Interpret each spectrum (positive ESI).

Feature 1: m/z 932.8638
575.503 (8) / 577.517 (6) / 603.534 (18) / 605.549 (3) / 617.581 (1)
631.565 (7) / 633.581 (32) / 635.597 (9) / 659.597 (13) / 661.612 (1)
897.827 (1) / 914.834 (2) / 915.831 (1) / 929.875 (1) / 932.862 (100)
Level 3: TG 56:2 | C59H110O6 | [M+NH4]+. Only the total of carbons and double bonds is known. Elutes at 669 s.
Peaks:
- 932.862 = C59H114NO6+ (precursor)
- 661.612 = C43H81O4+
- 659.597 = C43H79O4+
- 635.597 = C41H79O4+
- 633.581 = C41H77O4+
- 631.565 = C41H75O4+
- 605.549 = C39H73O4+
- 603.534 = C39H71O4+
- 577.517 = C37H69O4+
- 575.503 = C37H67O4+

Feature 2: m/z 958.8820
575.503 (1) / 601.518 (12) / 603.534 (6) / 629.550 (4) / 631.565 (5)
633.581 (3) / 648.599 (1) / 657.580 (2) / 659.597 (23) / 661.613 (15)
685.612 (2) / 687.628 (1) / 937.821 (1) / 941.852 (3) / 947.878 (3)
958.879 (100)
triacylglycerol; TG 58:3; C61H112O6; [M+NH4]+. Sum composition; the individual chains are not resolved. Elutes at 671 s.
Peaks:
- 958.879 = C61H116NO6+ (precursor)
- 941.852 = C61H113O6+ (loss of NH3)
- 685.612 = C45H81O4+
- 661.613 = C43H81O4+
- 659.597 = C43H79O4+
- 657.580 = C43H77O4+
- 633.581 = C41H77O4+
- 631.565 = C41H75O4+
- 629.550 = C41H73O4+
- 603.534 = C39H71O4+
- 601.518 = C39H69O4+
- 575.503 = C37H67O4+

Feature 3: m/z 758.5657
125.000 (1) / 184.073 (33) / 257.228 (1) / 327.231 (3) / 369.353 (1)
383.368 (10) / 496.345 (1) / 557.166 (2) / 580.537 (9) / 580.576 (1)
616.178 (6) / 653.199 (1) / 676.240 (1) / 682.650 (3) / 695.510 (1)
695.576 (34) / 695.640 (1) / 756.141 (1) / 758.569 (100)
Level 3: PC 34:2 | C42H80NO8P | [M+H]+. Elutes at 673 s.
Peaks:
- 758.569 = C42H81NO8P+ (precursor)
- 383.368 = C28H47+
- 184.073 = C5H15NO4P+

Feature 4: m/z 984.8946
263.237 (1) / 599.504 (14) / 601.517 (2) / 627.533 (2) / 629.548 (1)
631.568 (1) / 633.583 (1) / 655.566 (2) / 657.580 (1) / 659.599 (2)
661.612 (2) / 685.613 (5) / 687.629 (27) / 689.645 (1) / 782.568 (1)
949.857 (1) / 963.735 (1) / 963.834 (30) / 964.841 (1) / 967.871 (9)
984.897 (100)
Lipid: TG 60:4 (C63H114O6, [M+NH4]+). Elutes at 673 s.
Peaks:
- 984.897 = C63H118NO6+ (precursor)
- 967.871 = C63H115O6+ (loss of NH3)
- 687.629 = C45H83O4+
- 685.613 = C45H81O4+
- 661.612 = C43H81O4+
- 659.599 = C43H79O4+
- 655.566 = C43H75O4+
- 633.583 = C41H77O4+
- 629.548 = C41H73O4+
- 627.533 = C41H71O4+
- 601.517 = C39H69O4+
- 599.504 = C39H67O4+

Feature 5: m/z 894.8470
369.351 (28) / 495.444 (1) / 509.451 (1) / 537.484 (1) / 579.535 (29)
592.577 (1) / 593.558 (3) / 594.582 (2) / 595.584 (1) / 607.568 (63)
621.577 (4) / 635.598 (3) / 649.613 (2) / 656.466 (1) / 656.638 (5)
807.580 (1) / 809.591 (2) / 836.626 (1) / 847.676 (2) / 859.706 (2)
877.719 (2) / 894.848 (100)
Lipid: TG 53:0 (C56H108O6, [M+NH4]+). Elutes at 675 s.
Peaks:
- 894.848 = C56H112NO6+ (precursor)
- 635.598 = C41H79O4+
- 621.577 = C40H77O4+
- 607.568 = C39H75O4+
- 579.535 = C37H71O4+
- 369.351 = C27H45+

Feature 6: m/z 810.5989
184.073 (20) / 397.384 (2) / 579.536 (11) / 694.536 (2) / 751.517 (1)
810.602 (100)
Lipid: PC 38:4 (C46H84NO8P, [M+H]+). Sum composition; the individual chains are not resolved. Elutes at 678 s.
Peaks:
- 810.602 = C46H85NO8P+ (precursor)
- 579.536 = C37H71O4+
- 397.384 = C29H49+
- 184.073 = C5H15NO4P+

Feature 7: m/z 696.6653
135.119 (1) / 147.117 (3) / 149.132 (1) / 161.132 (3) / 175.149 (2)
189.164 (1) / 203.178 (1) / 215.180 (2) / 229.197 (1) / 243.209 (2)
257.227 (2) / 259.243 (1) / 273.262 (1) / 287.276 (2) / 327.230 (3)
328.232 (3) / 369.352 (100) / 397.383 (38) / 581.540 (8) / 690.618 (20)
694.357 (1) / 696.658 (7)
[M+NH4]+ of CE 20:1, C47H82O2 (rule-based lipid annotation). The chain is known only by its carbons and double bonds. Elutes at 680 s.
Peaks:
- 696.658 = C47H86NO2+ (precursor)
- 397.383 = C29H49+
- 369.352 = C27H45+

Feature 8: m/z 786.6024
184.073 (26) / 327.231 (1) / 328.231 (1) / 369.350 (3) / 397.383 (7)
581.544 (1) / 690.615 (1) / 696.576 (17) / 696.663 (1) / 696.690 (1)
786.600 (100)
Level 3: PC 36:2 | C44H84NO8P | [M+H]+. Elutes at 680 s.
Peaks:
- 786.600 = C44H85NO8P+ (precursor)
- 397.383 = C29H49+
- 369.350 = C27H45+
- 184.073 = C5H15NO4P+

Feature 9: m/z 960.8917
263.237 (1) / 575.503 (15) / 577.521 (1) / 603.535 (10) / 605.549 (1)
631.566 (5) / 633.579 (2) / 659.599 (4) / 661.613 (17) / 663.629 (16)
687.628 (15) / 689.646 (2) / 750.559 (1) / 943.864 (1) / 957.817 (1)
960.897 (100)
triacylglycerol; TG 58:2; C61H114O6; [M+NH4]+. Elutes at 686 s.
Peaks:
- 960.897 = C61H118NO6+ (precursor)
- 943.864 = C61H115O6+ (loss of NH3)
- 689.646 = C45H85O4+
- 687.628 = C45H83O4+
- 663.629 = C43H83O4+
- 661.613 = C43H81O4+
- 659.599 = C43H79O4+
- 633.579 = C41H77O4+
- 631.566 = C41H75O4+
- 603.535 = C39H71O4+
- 577.521 = C37H69O4+
- 575.503 = C37H67O4+

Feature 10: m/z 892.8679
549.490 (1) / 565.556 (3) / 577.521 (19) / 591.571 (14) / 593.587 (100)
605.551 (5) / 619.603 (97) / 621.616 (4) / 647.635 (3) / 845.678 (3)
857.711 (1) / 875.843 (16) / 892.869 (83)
Ion formula probably C57H114NO5+. Elutes at 693 s.
Peaks:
- 892.869 = C57H114NO5+ (precursor)
- 875.843 = C57H111O5+ (loss of NH3)
- 621.616 = C41H81O3+
- 619.603 = C41H79O3+
- 593.587 = C39H77O3+
- 591.571 = C39H75O3+

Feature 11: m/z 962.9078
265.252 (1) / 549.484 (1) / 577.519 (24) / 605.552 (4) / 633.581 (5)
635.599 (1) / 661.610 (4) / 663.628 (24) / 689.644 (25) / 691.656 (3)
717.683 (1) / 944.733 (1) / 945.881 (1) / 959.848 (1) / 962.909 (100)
[M+NH4]+ of TG 58:1, C61H116O6 (rule-based lipid annotation). Elutes at 701 s.
Peaks:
- 962.909 = C61H120NO6+ (precursor)
- 691.656 = C45H87O4+
- 689.644 = C45H85O4+
- 663.628 = C43H83O4+
- 661.610 = C43H81O4+
- 633.581 = C41H77O4+
- 605.552 = C39H73O4+
- 577.519 = C37H69O4+
- 549.484 = C35H65O4+

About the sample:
Sample origin: Mus musculus
Material: plasma
Treatment: maternal control diet, no BPA
Time: 10 months
Title: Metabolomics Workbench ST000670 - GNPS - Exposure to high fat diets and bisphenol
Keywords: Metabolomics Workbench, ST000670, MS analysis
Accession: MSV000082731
